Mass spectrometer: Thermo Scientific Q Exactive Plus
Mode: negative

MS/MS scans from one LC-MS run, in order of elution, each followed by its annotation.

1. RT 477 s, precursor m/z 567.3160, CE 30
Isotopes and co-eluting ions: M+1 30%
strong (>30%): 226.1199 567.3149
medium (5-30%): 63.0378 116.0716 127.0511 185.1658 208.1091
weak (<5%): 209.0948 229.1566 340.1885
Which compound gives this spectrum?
Likely formula C26H44N6O8 ([M-H]-, ion C26H43N6O8-). Class: Polypeptides.
Peak assignments: m/z 567.3149 C26H43N6O8- (precursor); m/z 229.1566 C11H21N2O3-; m/z 226.1199 C10H16N3O3-; m/z 208.1091 C10H14N3O2-; m/z 185.1658 C10H21N2O-; m/z 127.0511 C5H7N2O2-; m/z 116.0716 C5H10NO2-

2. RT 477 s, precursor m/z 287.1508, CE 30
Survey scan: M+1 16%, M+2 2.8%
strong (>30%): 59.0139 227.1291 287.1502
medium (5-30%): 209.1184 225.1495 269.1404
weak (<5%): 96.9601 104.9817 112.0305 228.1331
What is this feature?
The ion is C14H23O6-.
Peak assignments: m/z 287.1502 C14H23O6- (precursor); m/z 227.1291 C12H19O4- loss of C2H4O2; m/z 225.1495 C13H21O3- loss of CH2O3; m/z 209.1184 C12H17O3- loss of C2H6O3; m/z 59.0139 C2H3O2-

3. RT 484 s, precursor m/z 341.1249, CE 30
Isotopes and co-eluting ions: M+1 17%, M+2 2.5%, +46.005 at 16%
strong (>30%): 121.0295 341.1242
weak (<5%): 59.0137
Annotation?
Likely formula C16H22O8 ([M-H]-, ion C16H21O8-). Class: Benzene and substituted derivatives.
Peak assignments: m/z 341.1242 C16H21O8- (precursor); m/z 121.0295 C7H5O2-
Ranked candidates for C16H22O8 [M-H]-: O=C(O)c1ccc(C(=O)OCCOCCOCCOCCO)cc1 (in silico) (0.15); bis[2-(2-hydroxyethoxy)ethyl] benzene-1,4-dicarboxylate, O=C(OCCOCCO)c1ccc(C(=O)OCCOCCO)cc1 (0.05); O=C(O)c1cccc(C(=O)OCCOCCOCCOCCO)c1 (in silico) (0.03); other (0.77)

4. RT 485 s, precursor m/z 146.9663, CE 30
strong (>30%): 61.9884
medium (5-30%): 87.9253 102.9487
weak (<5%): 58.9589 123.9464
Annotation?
Unassigned.

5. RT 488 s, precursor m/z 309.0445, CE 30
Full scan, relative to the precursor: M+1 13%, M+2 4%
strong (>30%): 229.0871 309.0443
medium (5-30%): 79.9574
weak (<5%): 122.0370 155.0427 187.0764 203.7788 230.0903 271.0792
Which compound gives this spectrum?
Likely formula C14H14O6S ([M-H]-, ion C14H13O6S-). Class: Stilbenes.
Peak assignments: m/z 309.0443 C14H13O6S- (precursor); m/z 229.0871 C14H13O3- loss of SO3

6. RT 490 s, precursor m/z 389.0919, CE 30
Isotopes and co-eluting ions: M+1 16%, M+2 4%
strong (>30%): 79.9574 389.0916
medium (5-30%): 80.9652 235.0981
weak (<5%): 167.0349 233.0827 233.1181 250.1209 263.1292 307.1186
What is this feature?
Likely formula C16H22O9S ([M-H]-, ion C16H21O9S-).
Peak assignments: m/z 389.0916 C16H21O9S- (precursor); m/z 307.1186 C16H19O6- loss of H2O3S; m/z 263.1292 C15H19O4-; m/z 235.0981 C13H15O4-; m/z 233.0827 C13H13O4-; m/z 167.0349 C8H7O4-; m/z 80.9652 HO3S-

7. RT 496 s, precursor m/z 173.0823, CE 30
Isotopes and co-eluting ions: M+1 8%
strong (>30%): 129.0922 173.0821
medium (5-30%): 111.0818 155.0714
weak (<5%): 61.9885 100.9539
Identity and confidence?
Likely formula C8H14O4 ([M-H]-, ion C8H13O4-).
Peak assignments: m/z 173.0821 C8H13O4- (precursor); m/z 155.0714 C8H11O3- loss of H2O; m/z 129.0922 C7H13O2- loss of CO2; m/z 111.0818 C7H11O- loss of CH2O3
Ranked candidates for C8H14O4 [M-H]-: 2-Propylglutaric acid, CCCC(CCC(=O)O)C(=O)O (0.14); other (0.86)

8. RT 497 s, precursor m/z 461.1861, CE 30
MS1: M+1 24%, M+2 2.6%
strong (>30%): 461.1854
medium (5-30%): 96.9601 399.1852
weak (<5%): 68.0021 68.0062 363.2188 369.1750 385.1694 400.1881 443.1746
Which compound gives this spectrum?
Likely formula C21H34O9S ([M-H]-, ion C21H33O9S-). Class: Steroids and steroid derivatives.
Peak assignments: m/z 461.1854 C21H33O9S- (precursor); m/z 443.1746 C21H31O8S- loss of H2O; m/z 399.1852 C20H31O6S- loss of CH2O3; m/z 385.1694 C19H29O6S- loss of C2H4O3; m/z 96.9601 HO4S-

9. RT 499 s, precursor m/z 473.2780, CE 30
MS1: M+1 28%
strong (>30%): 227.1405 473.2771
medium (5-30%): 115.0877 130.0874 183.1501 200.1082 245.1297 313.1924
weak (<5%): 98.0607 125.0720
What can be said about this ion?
Likely formula C25H38N4O5 ([M-H]-, ion C25H37N4O5-). Class: Polypeptides.
Peak assignments: m/z 473.2771 C25H37N4O5- (precursor); m/z 313.1924 C19H25N2O2-; m/z 245.1297 C14H17N2O2-; m/z 227.1405 C11H19N2O3-; m/z 200.1082 C13H14NO-; m/z 183.1501 C10H19N2O-; m/z 130.0874 C6H12NO2-; m/z 125.0720 C6H9N2O-; m/z 115.0877 C5H11N2O-; m/z 98.0607 C5H8NO-
Ranked candidates for C25H38N4O5 [M-H]-: CC(C)CC(NC(=O)C1CCCN1C(=O)C(Cc1ccccc1)NC(=O)C(N)C(C)C)C(=O)O (in silico) (0.10); CCC(C)C(NC(=O)C1CCCN1C(=O)C(Cc1ccccc1)NC(=O)C(N)C(C)C)C(=O)O (in silico) (0.09); other (0.81)

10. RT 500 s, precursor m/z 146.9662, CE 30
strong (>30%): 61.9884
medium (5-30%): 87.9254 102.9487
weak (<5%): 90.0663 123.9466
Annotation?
Unknown.

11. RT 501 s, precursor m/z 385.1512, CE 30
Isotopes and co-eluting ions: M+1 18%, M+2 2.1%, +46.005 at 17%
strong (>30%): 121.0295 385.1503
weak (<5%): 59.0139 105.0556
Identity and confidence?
Likely formula C18H26O9 ([M-H]-, ion C18H25O9-). Class: Benzene and substituted derivatives.
Peak assignments: m/z 385.1503 C18H25O9- (precursor); m/z 121.0295 C7H5O2-
Ranked candidates for C18H26O9 [M-H]-: O=C(O)c1ccc(C(=O)OCCOCCOCCOCCOCCO)cc1 (in silico) (0.11); O=C(O)c1ccccc1C(=O)OCCOCCOCCOCCOCCO (in silico) (0.07); O=C(OCCOCCO)c1ccccc1C(=O)OCCOCCOCCO (0.03); other (0.79)

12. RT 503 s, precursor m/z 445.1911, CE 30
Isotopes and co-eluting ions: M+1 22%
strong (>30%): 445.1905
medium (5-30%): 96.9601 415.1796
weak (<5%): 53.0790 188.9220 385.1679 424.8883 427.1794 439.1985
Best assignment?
The ion is C21H33O8S-. Class: Steroids and steroid derivatives.
Peak assignments: m/z 445.1905 C21H33O8S- (precursor); m/z 427.1794 C21H31O7S- loss of H2O; m/z 415.1796 C20H31O7S- loss of CH2O; m/z 385.1679 C19H29O6S- loss of C2H4O2; m/z 96.9601 HO4S-

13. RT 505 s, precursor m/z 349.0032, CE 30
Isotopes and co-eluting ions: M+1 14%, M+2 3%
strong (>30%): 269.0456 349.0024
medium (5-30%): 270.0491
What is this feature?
Likely formula C15H10O8S ([M-H]-, ion C15H9O8S-).
Peak assignments: m/z 349.0024 C15H9O8S- (precursor); m/z 269.0456 C15H9O5- loss of SO3

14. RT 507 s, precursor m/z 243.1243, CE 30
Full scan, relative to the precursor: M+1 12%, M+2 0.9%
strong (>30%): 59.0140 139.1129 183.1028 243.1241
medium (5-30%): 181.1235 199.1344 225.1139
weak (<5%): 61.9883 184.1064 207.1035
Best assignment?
The ion is C12H19O5-.
Peak assignments: m/z 243.1241 C12H19O5- (precursor); m/z 225.1139 C12H17O4- loss of H2O; m/z 199.1344 C11H19O3- loss of CO2; m/z 183.1028 C10H15O3- loss of C2H4O2; m/z 181.1235 C11H17O2- loss of CH2O3; m/z 139.1129 C9H15O-; m/z 59.0140 C2H3O2-

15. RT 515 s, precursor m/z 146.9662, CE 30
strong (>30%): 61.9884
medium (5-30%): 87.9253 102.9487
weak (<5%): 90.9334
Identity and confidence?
No confident match or formula.

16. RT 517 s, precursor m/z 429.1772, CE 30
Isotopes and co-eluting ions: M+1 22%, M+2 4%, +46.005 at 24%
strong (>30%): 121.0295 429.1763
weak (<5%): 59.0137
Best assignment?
Likely formula C20H30O10 ([M-H]-, ion C20H29O10-). Class: Benzene and substituted derivatives.
Peak assignments: m/z 429.1763 C20H29O10- (precursor); m/z 121.0295 C7H5O2-
Ranked candidates for C20H30O10 [M-H]-: O=C(O)c1ccc(C(=O)OCCOCCOCCOCCOCCOCCO)cc1 (in silico) (0.15); O=C(O)c1cccc(C(=O)OCCOCCOCCOCCOCCOCCO)c1 (in silico) (0.03); other (0.82)

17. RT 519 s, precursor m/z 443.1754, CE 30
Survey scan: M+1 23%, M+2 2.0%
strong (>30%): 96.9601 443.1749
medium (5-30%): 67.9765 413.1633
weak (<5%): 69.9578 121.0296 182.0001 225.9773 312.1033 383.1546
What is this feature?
The ion is C21H31O8S-. Class: Steroids and steroid derivatives.
Peak assignments: m/z 443.1749 C21H31O8S- (precursor); m/z 413.1633 C20H29O7S- loss of CH2O; m/z 121.0296 C7H5O2-; m/z 96.9601 HO4S-

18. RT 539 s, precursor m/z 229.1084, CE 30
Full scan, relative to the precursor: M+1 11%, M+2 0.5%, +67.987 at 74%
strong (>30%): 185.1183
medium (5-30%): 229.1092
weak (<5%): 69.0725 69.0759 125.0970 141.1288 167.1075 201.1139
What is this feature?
Likely formula C11H18O5 ([M-H]-, ion C11H17O5-).
Peak assignments: m/z 229.1092 C11H17O5- (precursor); m/z 185.1183 C10H17O3- loss of CO2

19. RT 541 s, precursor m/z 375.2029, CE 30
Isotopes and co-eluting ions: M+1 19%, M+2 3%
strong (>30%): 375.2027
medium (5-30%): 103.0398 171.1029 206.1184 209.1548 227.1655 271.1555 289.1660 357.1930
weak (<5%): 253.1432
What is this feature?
Likely formula C18H32O8 ([M-H]-, ion C18H31O8-).
Peak assignments: m/z 375.2027 C18H31O8- (precursor); m/z 289.1660 C14H25O6- loss of C4H6O2; m/z 271.1555 C14H23O5-; m/z 227.1655 C13H23O3-; m/z 209.1548 C13H21O2-; m/z 171.1029 C9H15O3-; m/z 103.0398 C4H7O3-

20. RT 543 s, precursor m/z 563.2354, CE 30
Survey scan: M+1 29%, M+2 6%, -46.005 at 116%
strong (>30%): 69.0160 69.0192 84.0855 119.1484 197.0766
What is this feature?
Unassigned.

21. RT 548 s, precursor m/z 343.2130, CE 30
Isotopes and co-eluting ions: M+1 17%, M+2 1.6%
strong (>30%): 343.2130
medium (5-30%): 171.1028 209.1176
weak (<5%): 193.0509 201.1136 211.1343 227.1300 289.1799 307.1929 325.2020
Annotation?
The ion is C18H31O6-. Class: Fatty Acyls.
Peak assignments: m/z 343.2130 C18H31O6- (precursor); m/z 325.2020 C18H29O5- loss of H2O; m/z 289.1799 C18H25O3- loss of 3 H2O; m/z 211.1343 C12H19O3-; m/z 209.1176 C12H17O3-; m/z 201.1136 C10H17O4-; m/z 171.1028 C9H15O3-

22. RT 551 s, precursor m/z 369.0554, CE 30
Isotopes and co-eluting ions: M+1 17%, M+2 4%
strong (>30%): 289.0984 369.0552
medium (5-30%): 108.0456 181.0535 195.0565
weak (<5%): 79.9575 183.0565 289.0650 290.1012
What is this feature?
Likely formula C18H14N2O5S ([M-H]-, ion C18H13N2O5S-).
Peak assignments: m/z 369.0552 C18H13N2O5S- (precursor); m/z 289.0984 C18H13N2O2- loss of SO3; m/z 195.0565 C12H7N2O-; m/z 108.0456 C6H6NO-

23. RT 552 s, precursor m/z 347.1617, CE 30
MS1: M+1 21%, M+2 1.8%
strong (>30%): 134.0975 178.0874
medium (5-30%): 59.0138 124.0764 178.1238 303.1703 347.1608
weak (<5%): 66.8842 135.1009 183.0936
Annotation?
C18H23N2O5- fits the precursor and fragments; [M-H]- of C18H24N2O5. Structure not assigned.
Peak assignments: m/z 347.1608 C18H23N2O5- (precursor); m/z 303.1703 C17H23N2O3- loss of CO2; m/z 178.1238 C11H16NO-; m/z 178.0874 C10H12NO2-; m/z 134.0975 C9H12N-; m/z 124.0764 C7H10NO-; m/z 59.0138 C2H3O2-

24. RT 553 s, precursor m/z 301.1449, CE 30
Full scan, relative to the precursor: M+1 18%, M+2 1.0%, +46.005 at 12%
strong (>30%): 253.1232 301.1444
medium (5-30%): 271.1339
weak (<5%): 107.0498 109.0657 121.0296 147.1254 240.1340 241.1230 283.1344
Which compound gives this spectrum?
Level 2: Enterodiol | C18H22O4 | [M-H]- | OCC(Cc1cccc(O)c1)C(CO)Cc1cccc(O)c1. (Dibenzylbutane lignans).
Peak assignments: m/z 301.1444 C18H21O4- (precursor); m/z 283.1344 C18H19O3- loss of H2O; m/z 271.1339 C17H19O3- loss of CH2O; m/z 253.1232 C17H17O2- loss of CH4O2; m/z 241.1230 C16H17O2- loss of C2H4O2; m/z 121.0296 C7H5O2-; m/z 109.0657 C7H9O-; m/z 107.0498 C7H7O- from *Cc1cccc(O)c1

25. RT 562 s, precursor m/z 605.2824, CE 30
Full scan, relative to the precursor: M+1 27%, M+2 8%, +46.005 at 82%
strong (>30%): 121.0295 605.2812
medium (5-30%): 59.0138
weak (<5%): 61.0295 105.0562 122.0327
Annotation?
Level 4: C28H45O14-.
Peak assignments: m/z 605.2812 C28H45O14- (precursor); m/z 121.0295 C7H5O2-; m/z 59.0138 C2H3O2-

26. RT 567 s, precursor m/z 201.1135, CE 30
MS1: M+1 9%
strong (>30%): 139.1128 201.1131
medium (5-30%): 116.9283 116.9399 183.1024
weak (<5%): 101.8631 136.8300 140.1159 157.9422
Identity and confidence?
Likely formula C10H18O4 ([M-H]-, ion C10H17O4-). Class: Fatty Acyls.
Peak assignments: m/z 201.1131 C10H17O4- (precursor); m/z 183.1024 C10H15O3- loss of H2O; m/z 139.1128 C9H15O- loss of CH2O3

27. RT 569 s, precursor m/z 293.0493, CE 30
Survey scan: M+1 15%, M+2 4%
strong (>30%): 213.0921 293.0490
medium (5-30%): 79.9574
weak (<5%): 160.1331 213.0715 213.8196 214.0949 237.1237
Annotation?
Best ion formula, uncertain: C14H13O5S-.
Peak assignments: m/z 293.0490 C14H13O5S- (precursor); m/z 213.0921 C14H13O2- loss of SO3

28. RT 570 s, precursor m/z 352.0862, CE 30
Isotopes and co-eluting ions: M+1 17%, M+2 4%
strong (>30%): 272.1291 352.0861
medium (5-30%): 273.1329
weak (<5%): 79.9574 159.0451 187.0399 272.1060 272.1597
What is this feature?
Likely formula C16H19NO6S ([M-H]-, ion C16H18NO6S-).
Peak assignments: m/z 352.0861 C16H18NO6S- (precursor); m/z 272.1291 C16H18NO3- loss of SO3; m/z 159.0451 C10H7O2-

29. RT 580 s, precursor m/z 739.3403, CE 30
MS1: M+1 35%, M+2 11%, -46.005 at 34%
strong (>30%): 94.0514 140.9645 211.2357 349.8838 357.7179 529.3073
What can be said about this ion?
Not annotated.

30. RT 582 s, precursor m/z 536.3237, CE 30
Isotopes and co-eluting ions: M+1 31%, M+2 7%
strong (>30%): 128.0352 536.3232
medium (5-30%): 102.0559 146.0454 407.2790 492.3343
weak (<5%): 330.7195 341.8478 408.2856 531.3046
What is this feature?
The ion is C29H46NO8-. Class: Steroids and steroid derivatives.
Peak assignments: m/z 536.3232 C29H46NO8- (precursor); m/z 492.3343 C28H46NO6- loss of CO2; m/z 407.2790 C24H39O5-; m/z 146.0454 C5H8NO4-; m/z 128.0352 C5H6NO3-; m/z 102.0559 C4H8NO2-
